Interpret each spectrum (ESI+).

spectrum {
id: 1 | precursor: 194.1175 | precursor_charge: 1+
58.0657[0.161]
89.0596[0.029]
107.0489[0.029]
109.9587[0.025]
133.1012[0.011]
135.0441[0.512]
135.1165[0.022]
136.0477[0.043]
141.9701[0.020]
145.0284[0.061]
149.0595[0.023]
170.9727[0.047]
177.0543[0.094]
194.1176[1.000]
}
The ion is C11H16NO2+. tR 13 s.
Chance of each structure for C11H16NO2 [M]+: (4-carboxyphenyl)methyl-trimethylazanium, C[N+](C)(C)Cc1ccc(C(=O)O)cc1 (15%); something else (85%)
Fragment ions: 58.0657 C3H8N+; 107.0489 C7H7O+ (loss of C4H9NO); 135.0441 C8H7O2+ (loss of C3H9N); 135.1165 C10H15+ (loss of CHNO2); 149.0595 C9H9O2+ (loss of C2H7N); 194.1176 C11H16NO2+ precursor

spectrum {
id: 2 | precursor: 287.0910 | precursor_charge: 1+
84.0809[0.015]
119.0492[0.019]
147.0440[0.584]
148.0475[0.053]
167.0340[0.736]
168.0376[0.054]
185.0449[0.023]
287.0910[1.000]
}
[M+H]+, C16H14O5, c1cc(C2CC(=O)c3c(O)cc(OC)cc3O2)ccc1O, Sakuranetin [level 2] Isomers are not excluded. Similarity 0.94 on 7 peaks. tR 13 s.
Fragment ions: 119.0492 C8H7O+; 147.0440 C9H7O2+; 167.0340 C8H7O4+; 287.0910 C16H15O5+ precursor

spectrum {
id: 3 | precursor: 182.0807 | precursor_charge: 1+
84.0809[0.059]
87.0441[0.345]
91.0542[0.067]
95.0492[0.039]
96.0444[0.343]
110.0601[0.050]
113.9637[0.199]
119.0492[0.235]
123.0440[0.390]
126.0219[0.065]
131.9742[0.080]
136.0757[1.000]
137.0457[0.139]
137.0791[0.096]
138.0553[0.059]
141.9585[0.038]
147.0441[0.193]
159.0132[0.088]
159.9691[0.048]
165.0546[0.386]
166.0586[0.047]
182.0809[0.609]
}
Level 3: C9H11NO3 | [M+H]+ | Tyrosine or isomer | NC(Cc1ccc(O)cc1)C(=O)O. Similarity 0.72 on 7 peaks. tR 20 s.
Fragment ions: 91.0542 C7H7+ (loss of C2H5NO3); 95.0492 C6H7O+ (loss of C3H5NO2); 119.0492 C8H7O+ (loss of CH5NO2); 123.0440 C7H7O2+ (loss of C2H5NO); 136.0757 C8H10NO+ (loss of CH2O2); 147.0441 C9H7O2+ (loss of H2O + NH3); 165.0546 C9H9O3+ (loss of NH3); 182.0809 C9H12NO3+ precursor

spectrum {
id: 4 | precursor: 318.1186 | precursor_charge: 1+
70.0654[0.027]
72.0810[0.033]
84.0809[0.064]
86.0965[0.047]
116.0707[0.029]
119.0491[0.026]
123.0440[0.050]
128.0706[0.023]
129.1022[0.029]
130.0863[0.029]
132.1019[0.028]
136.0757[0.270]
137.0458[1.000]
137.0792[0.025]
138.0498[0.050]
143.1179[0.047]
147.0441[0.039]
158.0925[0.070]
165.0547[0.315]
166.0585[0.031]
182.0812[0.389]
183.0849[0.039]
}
Unknown. tR 23 s.

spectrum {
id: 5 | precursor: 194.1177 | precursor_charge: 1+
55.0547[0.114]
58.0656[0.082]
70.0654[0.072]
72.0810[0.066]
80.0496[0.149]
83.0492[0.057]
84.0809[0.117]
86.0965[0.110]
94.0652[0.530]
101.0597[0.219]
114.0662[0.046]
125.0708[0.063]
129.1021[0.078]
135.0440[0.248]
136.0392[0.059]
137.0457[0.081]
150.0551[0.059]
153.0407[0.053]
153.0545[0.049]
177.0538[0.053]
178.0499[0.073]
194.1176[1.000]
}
The ion is C11H16NO2+. tR 27 s.
Chance of each structure: 5-(4-methylpyridin-1-ium-1-yl)pentanoic acid, Cc1cc[n+](CCCCC(=O)O)cc1 as [M]+ (8%); 5-(2-methylpyridin-1-ium-1-yl)pentanoic acid, Cc1cccc[n+]1CCCCC(=O)O as [M]+ (3%); 4-anilinopentanoic acid, CC(CCC(=O)O)Nc1ccccc1 as [M+H]+ (3%); something else (86%)
Fragment ions: 55.0547 C4H7+; 58.0656 C3H8N+; 70.0654 C4H8N+; 72.0810 C4H10N+; 80.0496 C5H6N+; 83.0492 C5H7O+; 84.0809 C5H10N+; 86.0965 C5H12N+; 94.0652 C6H8N+; 101.0597 C5H9O2+ (loss of C6H7N); 135.0440 C8H7O2+ (loss of C3H9N); 136.0392 C7H6NO2+ (loss of C4H10); 150.0551 C8H8NO2+ (loss of C3H8); 194.1176 C11H16NO2+ precursor

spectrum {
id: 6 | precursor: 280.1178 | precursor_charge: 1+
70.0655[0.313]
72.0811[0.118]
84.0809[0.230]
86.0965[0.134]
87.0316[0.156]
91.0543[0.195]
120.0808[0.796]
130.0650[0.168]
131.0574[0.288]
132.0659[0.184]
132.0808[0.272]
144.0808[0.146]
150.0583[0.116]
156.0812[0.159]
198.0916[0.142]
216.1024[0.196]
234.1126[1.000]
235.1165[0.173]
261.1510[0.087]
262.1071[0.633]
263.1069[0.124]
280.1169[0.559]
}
The ion is C14H18NO5+. tR 35 s.
Fragment ions: 70.0655 C4H8N+; 72.0811 C4H10N+; 84.0809 C5H10N+; 86.0965 C5H12N+; 91.0543 C7H7+; 120.0808 C8H10N+; 130.0650 C9H8N+; 132.0659 C5H10NO3+; 132.0808 C9H10N+; 144.0808 C10H10N+; 156.0812 C11H10N+; 198.0916 C13H12NO+ (loss of CH6O4); 216.1024 C13H14NO2+ (loss of CH2O2 + H2O); 234.1126 C13H16NO3+ (loss of CH2O2); 262.1071 C14H16NO4+ (loss of H2O); 280.1169 C14H18NO5+ precursor

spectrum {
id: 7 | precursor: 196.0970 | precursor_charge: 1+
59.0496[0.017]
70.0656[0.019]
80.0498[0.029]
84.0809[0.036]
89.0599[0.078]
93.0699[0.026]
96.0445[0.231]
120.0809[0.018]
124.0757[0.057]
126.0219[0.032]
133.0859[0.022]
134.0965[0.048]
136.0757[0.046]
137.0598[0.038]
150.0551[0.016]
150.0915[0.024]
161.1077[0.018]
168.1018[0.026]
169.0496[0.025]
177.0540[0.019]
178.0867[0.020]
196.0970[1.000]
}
Tentative composition C10H14NO3+. tR 38 s.
Fragment ions: 59.0496 C3H7O+; 70.0656 C4H8N+; 80.0498 C5H6N+; 84.0809 C5H10N+; 89.0599 C4H9O2+; 93.0699 C7H9+; 96.0445 C5H6NO+; 120.0809 C8H10N+ (loss of C2H4O3); 124.0757 C7H10NO+ (loss of C3H4O2); 134.0965 C9H12N+ (loss of CH2O3); 136.0757 C8H10NO+ (loss of C2H4O2); 137.0598 C8H9O2+ (loss of C2H5NO); 150.0551 C8H8NO2+ (loss of C2H6O); 150.0915 C9H12NO+ (loss of CH2O2); 168.1018 C9H14NO2+ (loss of CO); 178.0867 C10H12NO2+ (loss of H2O); 196.0970 C10H14NO3+ precursor

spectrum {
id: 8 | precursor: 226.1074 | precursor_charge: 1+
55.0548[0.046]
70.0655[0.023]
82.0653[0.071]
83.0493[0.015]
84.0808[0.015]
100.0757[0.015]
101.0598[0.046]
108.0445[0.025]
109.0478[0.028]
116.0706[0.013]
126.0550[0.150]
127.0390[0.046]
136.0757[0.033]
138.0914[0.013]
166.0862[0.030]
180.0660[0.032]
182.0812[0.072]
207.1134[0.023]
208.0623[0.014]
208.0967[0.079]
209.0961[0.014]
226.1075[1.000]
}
C11H16NO4+; most likely C11H15NO4 as [M+H]+. No structure assigned. tR 43 s.
Fragment ions: 55.0548 C4H7+; 70.0655 C4H8N+; 82.0653 C5H8N+; 83.0493 C5H7O+; 84.0808 C5H10N+; 100.0757 C5H10NO+; 101.0598 C5H9O2+; 108.0445 C6H6NO+; 116.0706 C5H10NO2+; 126.0550 C6H8NO2+; 127.0390 C6H7O3+ (loss of C5H9NO); 136.0757 C8H10NO+ (loss of C3H6O3); 138.0914 C8H12NO+ (loss of C3H4O3); 166.0862 C9H12NO2+ (loss of C2H4O2); 180.0660 C9H10NO3+ (loss of C2H6O); 182.0812 C9H12NO3+ (loss of C2H4O); 208.0967 C11H14NO3+ (loss of H2O); 226.1075 C11H16NO4+ precursor

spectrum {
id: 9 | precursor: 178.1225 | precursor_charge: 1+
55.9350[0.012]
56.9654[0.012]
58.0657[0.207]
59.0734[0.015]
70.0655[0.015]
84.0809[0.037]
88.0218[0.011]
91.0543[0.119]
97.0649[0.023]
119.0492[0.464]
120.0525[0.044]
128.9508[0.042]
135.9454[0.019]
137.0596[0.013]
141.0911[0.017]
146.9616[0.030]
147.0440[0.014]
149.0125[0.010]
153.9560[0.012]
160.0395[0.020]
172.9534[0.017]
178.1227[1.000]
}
The ion is C11H16NO+. tR 43 s.
Chance of each structure for C11H16NO [M]+: (2-formylphenyl)methyl-trimethylazanium, C[N+](C)(C)Cc1ccccc1C=O (21%); (3-formylphenyl)methyl-trimethylazanium, C[N+](C)(C)Cc1cccc(C=O)c1 (18%); trimethyl(phenacyl)azanium, C[N+](C)(C)CC(=O)c1ccccc1 (8%); (4-formylphenyl)methyl-trimethylazanium, C[N+](C)(C)Cc1ccc(C=O)cc1 (5%); something else (48%)
Fragment ions: 58.0657 C3H8N+; 84.0809 C5H10N+ (loss of C6H6O); 91.0543 C7H7+ (loss of C4H9NO); 97.0649 C6H9O+ (loss of C5H7N); 119.0492 C8H7O+ (loss of C3H9N); 178.1227 C11H16NO+ precursor

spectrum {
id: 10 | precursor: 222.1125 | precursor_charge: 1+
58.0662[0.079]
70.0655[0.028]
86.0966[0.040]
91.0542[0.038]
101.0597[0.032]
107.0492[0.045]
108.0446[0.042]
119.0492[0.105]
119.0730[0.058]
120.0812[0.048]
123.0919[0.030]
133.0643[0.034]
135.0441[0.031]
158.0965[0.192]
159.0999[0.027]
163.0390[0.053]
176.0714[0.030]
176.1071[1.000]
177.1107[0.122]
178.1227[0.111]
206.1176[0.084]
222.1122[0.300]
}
C12H16NO3+; most likely C12H15NO3 as [M+H]+. No structure assigned. tR 44 s.
Fragment ions: 58.0662 C3H8N+; 86.0966 C5H12N+; 107.0492 C7H7O+; 108.0446 C6H6NO+; 119.0492 C8H7O+; 120.0812 C8H10N+; 158.0965 C11H12N+ (loss of CH2O2 + H2O); 163.0390 C9H7O3+ (loss of C3H9N); 176.1071 C11H14NO+ (loss of CH2O2); 178.1227 C11H16NO+ (loss of CO2); 222.1122 C12H16NO3+ precursor

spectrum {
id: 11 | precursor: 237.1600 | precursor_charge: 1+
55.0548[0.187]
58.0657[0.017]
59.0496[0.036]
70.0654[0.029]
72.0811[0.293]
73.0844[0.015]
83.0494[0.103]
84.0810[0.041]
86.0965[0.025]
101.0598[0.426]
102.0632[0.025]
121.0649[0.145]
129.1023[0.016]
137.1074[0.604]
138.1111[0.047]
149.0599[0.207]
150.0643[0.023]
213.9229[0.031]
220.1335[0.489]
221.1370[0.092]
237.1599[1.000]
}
C13H21N2O2+; most likely C13H20N2O2 as [M+H]+. No structure assigned. tR 53 s.
Chance of each structure for C13H20N2O2 [M+H]+: N-(4-aminobutyl)-3-(4-hydroxyphenyl)propanimidic acid, NCCCCNC(=O)CCc1ccc(O)cc1 (23%); N-(4-aminobutyl)-3-(2-hydroxyphenyl)propanamide, NCCCCNC(=O)CCc1ccccc1O (12%); something else (65%)
Fragment ions: 55.0548 C4H7+; 59.0496 C3H7O+; 70.0654 C4H8N+; 72.0811 C4H10N+; 83.0494 C5H7O+; 84.0810 C5H10N+; 86.0965 C5H12N+; 101.0598 C5H9O2+; 121.0649 C8H9O+; 137.1074 C8H13N2+; 149.0599 C9H9O2+ (loss of C4H12N2); 220.1335 C13H18NO2+ (loss of NH3); 237.1599 C13H21N2O2+ precursor

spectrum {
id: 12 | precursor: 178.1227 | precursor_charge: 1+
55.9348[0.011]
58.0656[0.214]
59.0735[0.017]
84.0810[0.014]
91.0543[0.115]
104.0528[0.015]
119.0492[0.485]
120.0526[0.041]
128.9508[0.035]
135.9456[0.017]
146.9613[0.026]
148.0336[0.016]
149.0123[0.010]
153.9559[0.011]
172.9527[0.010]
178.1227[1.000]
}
The ion is C11H16NO+. May be an in-source fragment. tR 53 s.
Fragment ions: 58.0656 C3H8N+; 91.0543 C7H7+ (loss of C4H9NO); 119.0492 C8H7O+ (loss of C3H9N); 178.1227 C11H16NO+ precursor

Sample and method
Organism or sample type: Mus musculus
Acquired on: Q Exactive
Preparation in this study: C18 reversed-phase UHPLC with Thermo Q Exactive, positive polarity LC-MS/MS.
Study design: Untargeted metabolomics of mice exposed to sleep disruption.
Treatment: sleep disruption (group not specified)
Method: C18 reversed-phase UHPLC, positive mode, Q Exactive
Strain: C57BL/6N
Dataset: ONR MouseStudy
